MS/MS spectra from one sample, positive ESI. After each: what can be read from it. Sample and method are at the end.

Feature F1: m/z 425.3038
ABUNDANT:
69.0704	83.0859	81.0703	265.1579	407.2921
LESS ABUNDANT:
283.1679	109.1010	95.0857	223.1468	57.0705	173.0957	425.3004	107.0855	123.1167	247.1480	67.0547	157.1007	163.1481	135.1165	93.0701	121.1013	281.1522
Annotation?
Ion formula C28H41O3+; adduct and structure open. Retention 10.0 min.
Peak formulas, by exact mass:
57.0705: C4H9+
67.0547: C5H7+
69.0704: C5H9+
81.0703: C6H9+
83.0859: C6H11+
93.0701: C7H9+
95.0857: C7H11+
107.0855: C8H11+
109.1010: C8H13+
121.1013: C9H13+
123.1167: C9H15+
135.1165: C10H15+
157.1007: C12H13+
163.1481: C12H19+
173.0957: C12H13O+
265.1579: C19H21O+
283.1679: C19H23O2+
425.3004: precursor

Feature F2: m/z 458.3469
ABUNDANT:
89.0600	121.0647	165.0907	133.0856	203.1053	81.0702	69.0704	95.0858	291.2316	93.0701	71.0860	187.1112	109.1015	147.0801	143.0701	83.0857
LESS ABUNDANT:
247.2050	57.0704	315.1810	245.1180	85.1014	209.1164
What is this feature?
Ion C25H48NO6+, likely [M+NH4]+ of C25H44O6; structure open. Retention 10.0 min.
Peak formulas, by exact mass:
57.0704: C4H9+
69.0704: C5H9+
71.0860: C5H11+
81.0702: C6H9+
83.0857: C6H11+
85.1014: C6H13+
93.0701: C7H9+
95.0858: C7H11+
109.1015: C8H13+
121.0647: C8H9O+
143.0701: C7H11O3+
147.0801: C10H11O+
165.0907: C10H13O2+
187.1112: C13H15O+
209.1164: C12H17O3+
245.1180: C15H17O3+
247.2050: C17H27O+
315.1810: C16H27O6+
Possible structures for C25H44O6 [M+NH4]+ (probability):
CCCCCCC(C)(C)c1ccc(OCCOCCOCCOCCOCCO)cc1: 0.15
CCCCCCCCCc1ccc(OCCOCCOCCOCCOCCO)cc1: 0.12
something else: 0.73

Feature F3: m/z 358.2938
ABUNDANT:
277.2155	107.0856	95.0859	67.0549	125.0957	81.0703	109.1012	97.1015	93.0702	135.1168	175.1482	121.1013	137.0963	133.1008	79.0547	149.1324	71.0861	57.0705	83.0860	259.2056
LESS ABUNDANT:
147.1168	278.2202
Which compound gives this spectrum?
Ion formula C20H40NO4+; adduct and structure open. Retention 10.0 min.
Peak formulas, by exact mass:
57.0705: C4H9+
67.0549: C5H7+
71.0861: C5H11+
79.0547: C6H7+
81.0703: C6H9+
83.0860: C6H11+
93.0702: C7H9+
95.0859: C7H11+
97.1015: C7H13+
107.0856: C8H11+
109.1012: C8H13+
121.1013: C9H13+
125.0957: C8H13O+
133.1008: C10H13+
135.1168: C10H15+
137.0963: C9H13O+
147.1168: C11H15+
149.1324: C11H17+
175.1482: C13H19+
259.2056: C18H27O+
277.2155: C18H29O2+

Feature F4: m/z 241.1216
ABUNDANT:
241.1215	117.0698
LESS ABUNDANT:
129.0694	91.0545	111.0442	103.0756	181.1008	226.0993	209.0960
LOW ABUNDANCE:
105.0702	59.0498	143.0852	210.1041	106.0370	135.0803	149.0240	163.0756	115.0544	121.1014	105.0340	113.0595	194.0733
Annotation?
Ion formula C16H17O2+; adduct and structure open. Retention 10.0 min.
Peak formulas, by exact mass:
59.0498: C3H7O+
91.0545: C7H7+
103.0756: C5H11O2+
105.0340: C7H5O+
105.0702: C8H9+
111.0442: C6H7O2+
113.0595: C6H9O2+
115.0544: C9H7+
117.0698: C9H9+
121.1014: C9H13+
129.0694: C10H9+
135.0803: C9H11O+
143.0852: C11H11+
163.0756: C10H11O2+
181.1008: C14H13+
209.0960: C15H13O+
226.0993: C15H14O2+•
241.1215: precursor

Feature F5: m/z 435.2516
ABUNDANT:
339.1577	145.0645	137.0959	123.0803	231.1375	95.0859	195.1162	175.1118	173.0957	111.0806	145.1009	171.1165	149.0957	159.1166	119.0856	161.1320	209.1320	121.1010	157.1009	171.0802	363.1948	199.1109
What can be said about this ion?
Ion formula C28H35O4+; adduct and structure open. Retention 10.0 min.
Peak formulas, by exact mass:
95.0859: C7H11+
111.0806: C7H11O+
119.0856: C9H11+
121.1010: C9H13+
123.0803: C8H11O+
137.0959: C9H13O+
145.0645: C10H9O+
145.1009: C11H13+
149.0957: C10H13O+
157.1009: C12H13+
159.1166: C12H15+
161.1320: C12H17+
171.0802: C12H11O+
171.1165: C13H15+
173.0957: C12H13O+
175.1118: C12H15O+
195.1162: C15H15+
199.1109: C14H15O+
209.1320: C16H17+
231.1375: C15H19O2+
339.1577: C21H23O4+
363.1948: C24H27O3+

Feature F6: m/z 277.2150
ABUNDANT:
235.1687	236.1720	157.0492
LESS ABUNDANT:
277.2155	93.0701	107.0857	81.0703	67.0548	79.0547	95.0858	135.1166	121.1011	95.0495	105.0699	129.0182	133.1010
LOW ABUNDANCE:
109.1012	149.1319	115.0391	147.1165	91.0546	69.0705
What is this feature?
Ion formula C18H29O2+; adduct and structure open. Retention 10.0 min.
Peak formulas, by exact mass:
67.0548: C5H7+
79.0547: C6H7+
81.0703: C6H9+
91.0546: C7H7+
93.0701: C7H9+
95.0495: C6H7O+
95.0858: C7H11+
105.0699: C8H9+
107.0857: C8H11+
109.1012: C8H13+
121.1011: C9H13+
133.1010: C10H13+
135.1166: C10H15+
147.1165: C11H15+
149.1319: C11H17+
235.1687: C15H23O2+
277.2155: precursor

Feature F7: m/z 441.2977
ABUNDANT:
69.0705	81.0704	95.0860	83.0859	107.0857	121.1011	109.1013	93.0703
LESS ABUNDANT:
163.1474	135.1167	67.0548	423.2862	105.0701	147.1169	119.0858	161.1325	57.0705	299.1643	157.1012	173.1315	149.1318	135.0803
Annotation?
Ion formula C28H41O4+; adduct and structure open. Retention 10.1 min.
Peak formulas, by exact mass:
57.0705: C4H9+
67.0548: C5H7+
69.0705: C5H9+
81.0704: C6H9+
83.0859: C6H11+
93.0703: C7H9+
95.0860: C7H11+
105.0701: C8H9+
107.0857: C8H11+
109.1013: C8H13+
119.0858: C9H11+
121.1011: C9H13+
135.0803: C9H11O+
135.1167: C10H15+
147.1169: C11H15+
149.1318: C11H17+
157.1012: C12H13+
161.1325: C12H17+
163.1474: C12H19+
173.1315: C13H17+
299.1643: C19H23O3+

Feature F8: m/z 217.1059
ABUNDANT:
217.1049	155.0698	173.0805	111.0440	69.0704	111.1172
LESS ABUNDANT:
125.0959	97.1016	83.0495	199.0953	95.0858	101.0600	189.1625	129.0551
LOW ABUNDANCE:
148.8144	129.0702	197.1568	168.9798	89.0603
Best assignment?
No confident match or formula. Retention 10.1 min.

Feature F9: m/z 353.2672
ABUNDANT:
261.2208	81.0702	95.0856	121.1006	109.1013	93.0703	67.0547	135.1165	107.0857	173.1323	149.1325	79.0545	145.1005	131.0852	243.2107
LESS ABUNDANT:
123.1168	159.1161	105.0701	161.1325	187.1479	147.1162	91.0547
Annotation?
Lipid MG 18:3 (C21H36O4, [M+H]+); chains and positions are not fixed. Retention 10.1 min.
Peak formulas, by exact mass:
67.0547: C5H7+
79.0545: C6H7+
81.0702: C6H9+
91.0547: C7H7+
93.0703: C7H9+
95.0856: C7H11+
105.0701: C8H9+
107.0857: C8H11+
109.1013: C8H13+
121.1006: C9H13+
123.1168: C9H15+
131.0852: C10H11+
135.1165: C10H15+
145.1005: C11H13+
147.1162: C11H15+
149.1325: C11H17+
159.1161: C12H15+
161.1325: C12H17+
173.1323: C13H17+
187.1479: C14H19+
243.2107: C18H27+
261.2208: C18H29O+

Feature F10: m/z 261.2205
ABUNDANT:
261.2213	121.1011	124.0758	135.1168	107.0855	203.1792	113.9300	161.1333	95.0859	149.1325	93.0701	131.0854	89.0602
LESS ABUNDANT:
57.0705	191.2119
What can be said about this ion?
Ion formula C18H29O+; adduct and structure open. Retention 10.2 min.
Peak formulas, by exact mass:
57.0705: C4H9+
93.0701: C7H9+
95.0859: C7H11+
107.0855: C8H11+
121.1011: C9H13+
131.0854: C10H11+
135.1168: C10H15+
149.1325: C11H17+
161.1333: C12H17+
203.1792: C15H23+
261.2213: precursor

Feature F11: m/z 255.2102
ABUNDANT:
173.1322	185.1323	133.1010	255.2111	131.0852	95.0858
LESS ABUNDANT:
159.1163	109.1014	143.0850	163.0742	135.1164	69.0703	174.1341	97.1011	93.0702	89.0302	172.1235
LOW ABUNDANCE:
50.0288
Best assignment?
Ion formula C19H27+; adduct and structure open. Retention 10.2 min.
Peak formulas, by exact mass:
69.0703: C5H9+
93.0702: C7H9+
95.0858: C7H11+
97.1011: C7H13+
109.1014: C8H13+
131.0852: C10H11+
133.1010: C10H13+
135.1164: C10H15+
143.0850: C11H11+
159.1163: C12H15+
173.1322: C13H17+
185.1323: C14H17+
255.2111: precursor

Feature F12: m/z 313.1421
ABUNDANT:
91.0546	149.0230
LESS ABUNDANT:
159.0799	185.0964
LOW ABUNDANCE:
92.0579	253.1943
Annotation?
Ion formula C19H21O4+; adduct and structure open. Retention 10.2 min.
Peak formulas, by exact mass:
91.0546: C7H7+
149.0230: C8H5O3+
159.0799: C11H11O+
185.0964: C13H13O+

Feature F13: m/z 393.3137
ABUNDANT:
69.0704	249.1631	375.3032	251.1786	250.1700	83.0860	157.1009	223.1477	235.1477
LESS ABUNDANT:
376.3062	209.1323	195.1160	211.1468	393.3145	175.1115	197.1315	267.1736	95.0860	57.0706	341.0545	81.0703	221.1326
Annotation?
Ion formula C28H41O+; adduct and structure open. Retention 10.3 min.
Peak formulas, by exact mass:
57.0706: C4H9+
69.0704: C5H9+
81.0703: C6H9+
83.0860: C6H11+
95.0860: C7H11+
157.1009: C12H13+
175.1115: C12H15O+
195.1160: C15H15+
197.1315: C15H17+
209.1323: C16H17+
221.1326: C17H17+
223.1477: C17H19+
235.1477: C18H19+
249.1631: C19H21+
251.1786: C19H23+
267.1736: C19H23O+
375.3032: C28H39+
393.3145: precursor

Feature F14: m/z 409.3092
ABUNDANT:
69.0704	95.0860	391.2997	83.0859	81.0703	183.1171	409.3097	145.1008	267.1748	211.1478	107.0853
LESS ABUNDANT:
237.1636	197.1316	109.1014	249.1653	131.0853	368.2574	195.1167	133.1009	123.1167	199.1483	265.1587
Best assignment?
Ion formula C28H41O2+; adduct and structure open. Retention 10.3 min.
Peak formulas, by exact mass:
69.0704: C5H9+
81.0703: C6H9+
83.0859: C6H11+
95.0860: C7H11+
107.0853: C8H11+
109.1014: C8H13+
123.1167: C9H15+
131.0853: C10H11+
133.1009: C10H13+
145.1008: C11H13+
183.1171: C14H15+
195.1167: C15H15+
197.1316: C15H17+
199.1483: C15H19+
211.1478: C16H19+
237.1636: C18H21+
265.1587: C19H21O+
267.1748: C19H23O+
391.2997: C28H39O+
409.3097: precursor

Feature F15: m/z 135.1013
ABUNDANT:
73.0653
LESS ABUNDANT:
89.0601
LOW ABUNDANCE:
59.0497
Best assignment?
Ion formula C6H15O3+; adduct and structure open. Retention 10.3 min.
Peak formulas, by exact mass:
59.0497: C3H7O+
73.0653: C4H9O+
89.0601: C4H9O2+

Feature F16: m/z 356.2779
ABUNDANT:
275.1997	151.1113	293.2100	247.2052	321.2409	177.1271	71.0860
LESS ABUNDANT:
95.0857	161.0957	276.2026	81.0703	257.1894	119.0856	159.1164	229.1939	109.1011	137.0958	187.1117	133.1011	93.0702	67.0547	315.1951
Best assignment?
Ion formula C20H38NO4+; adduct and structure open. Retention 10.3 min.
Peak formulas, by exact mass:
67.0547: C5H7+
71.0860: C5H11+
81.0703: C6H9+
93.0702: C7H9+
95.0857: C7H11+
109.1011: C8H13+
119.0856: C9H11+
133.1011: C10H13+
137.0958: C9H13O+
151.1113: C10H15O+
159.1164: C12H15+
161.0957: C11H13O+
177.1271: C12H17O+
187.1117: C13H15O+
247.2052: C17H27O+
257.1894: C18H25O+
275.1997: C18H27O2+
293.2100: C18H29O3+
321.2409: C20H33O3+

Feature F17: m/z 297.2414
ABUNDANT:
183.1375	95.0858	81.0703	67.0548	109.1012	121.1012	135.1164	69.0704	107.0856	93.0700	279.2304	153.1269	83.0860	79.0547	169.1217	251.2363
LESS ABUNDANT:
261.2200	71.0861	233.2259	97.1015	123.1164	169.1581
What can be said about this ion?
Ion formula C18H33O3+; adduct and structure open. Retention 10.4 min.
Peak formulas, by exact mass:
67.0548: C5H7+
69.0704: C5H9+
71.0861: C5H11+
79.0547: C6H7+
81.0703: C6H9+
83.0860: C6H11+
93.0700: C7H9+
95.0858: C7H11+
97.1015: C7H13+
107.0856: C8H11+
109.1012: C8H13+
121.1012: C9H13+
123.1164: C9H15+
135.1164: C10H15+
153.1269: C10H17O+
169.1217: C10H17O2+
169.1581: C11H21O+
183.1375: C11H19O2+
233.2259: C17H29+
251.2363: C17H31O+
261.2200: C18H29O+

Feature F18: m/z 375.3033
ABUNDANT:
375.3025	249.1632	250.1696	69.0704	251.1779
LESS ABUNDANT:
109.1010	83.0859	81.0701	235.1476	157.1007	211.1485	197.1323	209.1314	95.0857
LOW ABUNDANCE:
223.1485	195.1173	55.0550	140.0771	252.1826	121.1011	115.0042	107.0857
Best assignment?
Ion formula C28H39+; adduct and structure open. Retention 10.4 min.
Peak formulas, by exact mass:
55.0550: C4H7+
69.0704: C5H9+
81.0701: C6H9+
83.0859: C6H11+
95.0857: C7H11+
107.0857: C8H11+
109.1010: C8H13+
121.1011: C9H13+
157.1007: C12H13+
195.1173: C15H15+
197.1323: C15H17+
209.1314: C16H17+
211.1485: C16H19+
223.1485: C17H19+
235.1476: C18H19+
249.1632: C19H21+
375.3025: precursor

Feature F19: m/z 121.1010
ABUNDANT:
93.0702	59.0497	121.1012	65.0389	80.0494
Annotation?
Ion formula C9H13+; adduct and structure open. Possibly formed in the source. Retention 10.4 min.
Peak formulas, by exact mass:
65.0389: C5H5+
93.0702: C7H9+
121.1012: precursor

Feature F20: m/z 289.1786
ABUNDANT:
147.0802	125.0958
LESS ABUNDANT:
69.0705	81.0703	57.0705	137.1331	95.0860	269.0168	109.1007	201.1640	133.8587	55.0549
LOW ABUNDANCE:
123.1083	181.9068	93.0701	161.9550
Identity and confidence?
Ion formula C18H25O3+; adduct and structure open. Retention 10.5 min.
Peak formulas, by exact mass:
55.0549: C4H7+
57.0705: C4H9+
69.0705: C5H9+
81.0703: C6H9+
93.0701: C7H9+
95.0860: C7H11+
109.1007: C8H13+
125.0958: C8H13O+
137.1331: C10H17+
147.0802: C10H11O+
201.1640: C15H21+

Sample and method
Organisms in the study include: Bacteria, Fungi
Instrument: Q Exactive Plus
Setting: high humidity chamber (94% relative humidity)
Material: building material coupon swab
Dataset: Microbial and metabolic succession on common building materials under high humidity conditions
